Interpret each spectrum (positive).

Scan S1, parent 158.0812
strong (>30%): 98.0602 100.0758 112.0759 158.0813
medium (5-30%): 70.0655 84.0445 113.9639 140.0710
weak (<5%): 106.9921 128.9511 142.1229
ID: Likely formula C7H11NO3 ([M+H]+, ion C7H12NO3+). Eluted at 0.6 min.
Possible structures for C7H11NO3 [M+H]+ (probability): N-acetylproline, CC(=O)N1CCCC1C(=O)O (0.14); none of these (0.86)

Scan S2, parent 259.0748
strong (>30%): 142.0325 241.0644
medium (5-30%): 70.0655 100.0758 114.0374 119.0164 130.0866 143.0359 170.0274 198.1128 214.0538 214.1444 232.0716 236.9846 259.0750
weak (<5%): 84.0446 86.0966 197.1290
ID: Best formula C10H14N2O4S as [M+H]+; not identified further. Eluted at 1.4 min.

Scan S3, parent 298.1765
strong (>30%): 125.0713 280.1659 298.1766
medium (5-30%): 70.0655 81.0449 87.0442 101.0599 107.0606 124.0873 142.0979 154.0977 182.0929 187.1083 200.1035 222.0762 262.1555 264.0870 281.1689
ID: Peaks explained: 280.1659 C14H22N3O3+, 125.0713 C6H9N2O+. Likely formula C14H23N3O4 ([M+H]+, ion C14H24N3O4+). Class: Fatty Acyls. Eluted at 0.8 min.
Possible structures for C14H23N3O4 [M+H]+ (probability): O=C(O)CCCCCCC(=O)NC(CO)Cc1cnc[nH]1 (in silico) (0.20); none of these (0.80)

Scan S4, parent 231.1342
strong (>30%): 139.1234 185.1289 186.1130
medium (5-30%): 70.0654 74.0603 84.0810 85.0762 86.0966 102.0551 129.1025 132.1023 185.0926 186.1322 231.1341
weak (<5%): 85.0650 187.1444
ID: Likely formula C10H18N2O4 ([M+H]+, ion C10H19N2O4+). Class: Carboxylic acids and derivatives. Eluted at 0.6 min.
Possible structures for C10H18N2O4 [M+H]+ (probability): CC(C)C(NN1CCCC1C(=O)O)C(=O)O (0.11); none of these (0.89)

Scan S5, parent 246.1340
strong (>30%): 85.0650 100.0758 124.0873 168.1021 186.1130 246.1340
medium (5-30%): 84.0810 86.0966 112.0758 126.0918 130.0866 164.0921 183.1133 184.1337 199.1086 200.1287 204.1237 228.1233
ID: Likely formula C11H19NO5 ([M+H]+, ion C11H20NO5+). Eluted at 1.2 min.

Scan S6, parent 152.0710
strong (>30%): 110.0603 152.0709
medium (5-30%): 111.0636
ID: C8H9NO2, seen as [M+H]+; assigned to Acetaminophen, CC(=O)Nc1ccc(O)cc1. Eluted at 0.8 min.
Possible structures for C8H9NO2 [M+H]+ (probability): Acetaminophen, CC(=O)Nc1ccc(O)cc1 (0.91); none of these (0.09)

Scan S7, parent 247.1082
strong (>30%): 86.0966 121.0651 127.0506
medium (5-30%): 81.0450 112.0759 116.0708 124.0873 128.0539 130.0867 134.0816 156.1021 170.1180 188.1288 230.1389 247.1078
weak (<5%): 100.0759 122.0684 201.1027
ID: Likely formula C13H14N2O3 ([M+H]+, ion C13H15N2O3+). Eluted at 0.9 min.

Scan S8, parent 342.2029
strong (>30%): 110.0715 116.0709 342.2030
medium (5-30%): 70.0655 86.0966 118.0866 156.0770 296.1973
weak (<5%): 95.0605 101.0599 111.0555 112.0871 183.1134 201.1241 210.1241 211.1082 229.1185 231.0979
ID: Likely formula C16H27N3O5 ([M+H]+, ion C16H28N3O5+). Eluted at 0.9 min.

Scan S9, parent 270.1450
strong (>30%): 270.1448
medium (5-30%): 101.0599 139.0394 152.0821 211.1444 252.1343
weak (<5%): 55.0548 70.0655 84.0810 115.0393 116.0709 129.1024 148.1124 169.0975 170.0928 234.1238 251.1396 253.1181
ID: Ion formula probably C12H20N3O4+. Eluted at 0.8 min.

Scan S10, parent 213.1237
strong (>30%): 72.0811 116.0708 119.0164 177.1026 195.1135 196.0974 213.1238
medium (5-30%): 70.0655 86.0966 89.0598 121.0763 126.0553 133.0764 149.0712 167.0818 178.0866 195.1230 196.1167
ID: Likely formula C10H16N2O3 ([M+H]+, ion C10H17N2O3+). Eluted at 0.6 min.
Possible structures for C10H16N2O3 [M+H]+ (probability): OCCc1cnc(CCO)c(CCO)n1 (in silico) (0.16); none of these (0.84)

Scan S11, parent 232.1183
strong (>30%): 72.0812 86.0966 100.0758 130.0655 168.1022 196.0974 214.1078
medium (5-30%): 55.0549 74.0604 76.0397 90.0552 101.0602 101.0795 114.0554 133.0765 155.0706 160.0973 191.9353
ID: No confident match or formula. Eluted at 1.3 min.

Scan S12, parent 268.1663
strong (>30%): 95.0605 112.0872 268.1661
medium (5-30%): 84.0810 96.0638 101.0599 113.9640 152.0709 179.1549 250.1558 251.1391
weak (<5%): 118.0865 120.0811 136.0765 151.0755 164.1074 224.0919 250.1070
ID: Likely formula C13H21N3O3 ([M+H]+, ion C13H22N3O3+). Class: Fatty Acyls. Eluted at 1.4 min.
Possible structures for C13H21N3O3 [M+H]+ (probability): O=C(O)CCCCCCC(=O)NCCc1cnc[nH]1 (in silico) (0.18); none of these (0.82)

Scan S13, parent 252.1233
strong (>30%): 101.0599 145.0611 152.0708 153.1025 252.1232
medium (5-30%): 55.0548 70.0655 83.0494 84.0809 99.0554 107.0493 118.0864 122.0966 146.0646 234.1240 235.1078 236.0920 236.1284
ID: Fragment formulas: 236.0920 C12H14NO4+, 152.0708 C8H10NO2+, 107.0493 C7H7O+, 101.0599 C5H9O2+, 70.0655 C4H8N+, 55.0548 C4H7+. Composition C13H18NO4+; not identified further. Eluted at 0.5 min.

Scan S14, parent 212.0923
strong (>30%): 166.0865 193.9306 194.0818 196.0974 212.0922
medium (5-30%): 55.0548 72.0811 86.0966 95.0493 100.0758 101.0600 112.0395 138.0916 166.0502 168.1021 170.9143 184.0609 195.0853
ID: Composition C10H14NO4+; not identified further. Eluted at 0.9 min.

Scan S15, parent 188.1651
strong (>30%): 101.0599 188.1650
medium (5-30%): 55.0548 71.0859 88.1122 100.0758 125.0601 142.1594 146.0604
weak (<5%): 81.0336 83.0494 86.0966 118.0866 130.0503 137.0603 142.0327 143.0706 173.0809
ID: Likely formula C10H21NO2 ([M+H]+, ion C10H22NO2+). Eluted at 1.2 min.
Possible structures for C10H21NO2 [M+H]+ (probability): 5-(pentan-2-ylamino)pentanoic acid, CCCC(C)NCCCCC(=O)O (0.05); 3-methyl-2-(pentan-2-ylamino)butanoic acid, CCCC(C)NC(C(=O)O)C(C)C (0.05); none of these (0.90)

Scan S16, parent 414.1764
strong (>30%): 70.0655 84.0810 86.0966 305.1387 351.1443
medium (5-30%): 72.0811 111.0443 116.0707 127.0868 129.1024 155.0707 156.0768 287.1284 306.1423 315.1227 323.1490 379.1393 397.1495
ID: Composition C19H28NO9+; not identified further. Eluted at 1.0 min.

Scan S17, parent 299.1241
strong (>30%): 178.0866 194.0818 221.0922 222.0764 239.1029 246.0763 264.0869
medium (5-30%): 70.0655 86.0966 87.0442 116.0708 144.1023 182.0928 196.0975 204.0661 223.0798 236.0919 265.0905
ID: Ion formula probably C13H19N2O6+. Eluted at 0.9 min.
Possible structures for C13H15NO6 [M+NH4]+ (probability): O=C(O)CCc1cc(O)c2n(c1=O)C(C(=O)O)CCC2 (0.16); none of these (0.84)

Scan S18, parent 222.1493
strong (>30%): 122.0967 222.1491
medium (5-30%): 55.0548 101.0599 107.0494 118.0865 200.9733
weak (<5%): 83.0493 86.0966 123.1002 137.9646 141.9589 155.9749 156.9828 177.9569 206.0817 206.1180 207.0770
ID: Main product ions: 122.0967 C8H12N+, 118.0865 C5H12NO2+, 107.0494 C7H7O+, 101.0599 C5H9O2+, 86.0966 C5H12N+, 55.0548 C4H7+. Composition C13H20NO2+; not identified further. Eluted at 1.4 min.

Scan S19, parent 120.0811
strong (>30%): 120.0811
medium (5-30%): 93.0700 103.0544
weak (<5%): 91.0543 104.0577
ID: Composition C8H10N+; not identified further. Eluted at 0.5 min.

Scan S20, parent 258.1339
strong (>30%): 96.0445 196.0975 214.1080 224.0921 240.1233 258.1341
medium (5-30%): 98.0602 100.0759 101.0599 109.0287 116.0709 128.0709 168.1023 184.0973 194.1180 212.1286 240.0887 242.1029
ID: Fragments: 240.1233 C12H18NO4+, 196.0975 C10H14NO3+. Likely formula C12H19NO5 ([M+H]+, ion C12H20NO5+). Eluted at 1.1 min.

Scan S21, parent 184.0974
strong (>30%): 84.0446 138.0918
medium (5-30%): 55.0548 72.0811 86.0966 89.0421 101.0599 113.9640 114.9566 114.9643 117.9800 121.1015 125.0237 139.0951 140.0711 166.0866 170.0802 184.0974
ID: Composition C9H14NO3+; not identified further. Eluted at 0.7 min.

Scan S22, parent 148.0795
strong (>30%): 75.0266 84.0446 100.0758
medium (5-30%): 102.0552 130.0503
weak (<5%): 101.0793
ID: Likely formula C6H13NOS ([M+H]+, ion C6H14NOS+). Class: Carboximidic acids and derivatives. Eluted at 1.4 min.
Possible structures for C6H13NOS [M+H]+ (probability): N-(2-methylsulfanylethyl)propanamide, CCC(=O)NCCSC (in silico) (0.22); none of these (0.78)

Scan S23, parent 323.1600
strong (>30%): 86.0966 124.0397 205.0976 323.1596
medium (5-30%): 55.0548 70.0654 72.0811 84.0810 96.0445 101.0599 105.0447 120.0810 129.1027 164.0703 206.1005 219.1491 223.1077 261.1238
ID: Formula only (level 4): C16H22N2O5, [M+H]+. Eluted at 1.2 min.

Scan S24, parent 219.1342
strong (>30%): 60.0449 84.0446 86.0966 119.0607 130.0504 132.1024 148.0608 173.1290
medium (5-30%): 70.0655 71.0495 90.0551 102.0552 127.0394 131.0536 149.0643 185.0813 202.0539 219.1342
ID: Likely formula C9H18N2O4 ([M+H]+, ion C9H19N2O4+). Class: Carboxylic acids and derivatives. Eluted at 0.7 min.
Possible structures for C9H18N2O4 [M+H]+ (probability): Ser-Ile, CCC(C)C(NC(=O)C(N)CO)C(=O)O (0.05); Serylleucine, CC(C)CC(NC(=O)C(N)CO)C(=O)O (0.05); none of these (0.90)

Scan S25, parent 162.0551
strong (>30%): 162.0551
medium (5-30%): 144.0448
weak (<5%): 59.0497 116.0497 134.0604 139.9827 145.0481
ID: Composition C9H8NO2+; not identified further. Eluted at 0.8 min.

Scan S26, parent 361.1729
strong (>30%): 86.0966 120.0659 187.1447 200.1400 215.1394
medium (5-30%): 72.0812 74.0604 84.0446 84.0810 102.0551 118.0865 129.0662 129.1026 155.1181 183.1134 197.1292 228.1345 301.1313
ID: Likely formula C14H24N4O7 ([M+H]+, ion C14H25N4O7+). Eluted at 0.5 min.

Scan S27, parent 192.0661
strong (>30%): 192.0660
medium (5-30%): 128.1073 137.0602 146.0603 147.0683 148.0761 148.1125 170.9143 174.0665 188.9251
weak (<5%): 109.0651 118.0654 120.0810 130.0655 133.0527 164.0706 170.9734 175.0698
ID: Composition C10H10NO3+; not identified further. Possibly formed in the source. Eluted at 1.0 min.

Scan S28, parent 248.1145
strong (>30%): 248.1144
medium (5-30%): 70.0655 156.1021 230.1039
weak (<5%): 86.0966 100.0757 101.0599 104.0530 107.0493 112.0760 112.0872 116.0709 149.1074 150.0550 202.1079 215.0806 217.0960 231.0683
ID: Fragments: 230.1039 C11H12N5O+, 149.1074 C9H13N2+, 116.0709 C5H10NO2+, 112.0872 C5H10N3+, 101.0599 C5H9O2+, 70.0655 C4H8N+. Ion formula probably C11H14N5O2+. Eluted at 0.9 min.

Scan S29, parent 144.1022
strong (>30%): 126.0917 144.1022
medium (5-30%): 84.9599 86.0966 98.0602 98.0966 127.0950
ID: Composition C7H14NO2+; not identified further. Eluted at 0.6 min.

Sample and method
Source: Homo sapiens
Instrument: Q Exactive
Run details: method: Q Exactive, C18 reverse phase, positive mode; extract: methanol-water (1:1); treatment: vegan diet; material form: lyophilized; material: feces
Data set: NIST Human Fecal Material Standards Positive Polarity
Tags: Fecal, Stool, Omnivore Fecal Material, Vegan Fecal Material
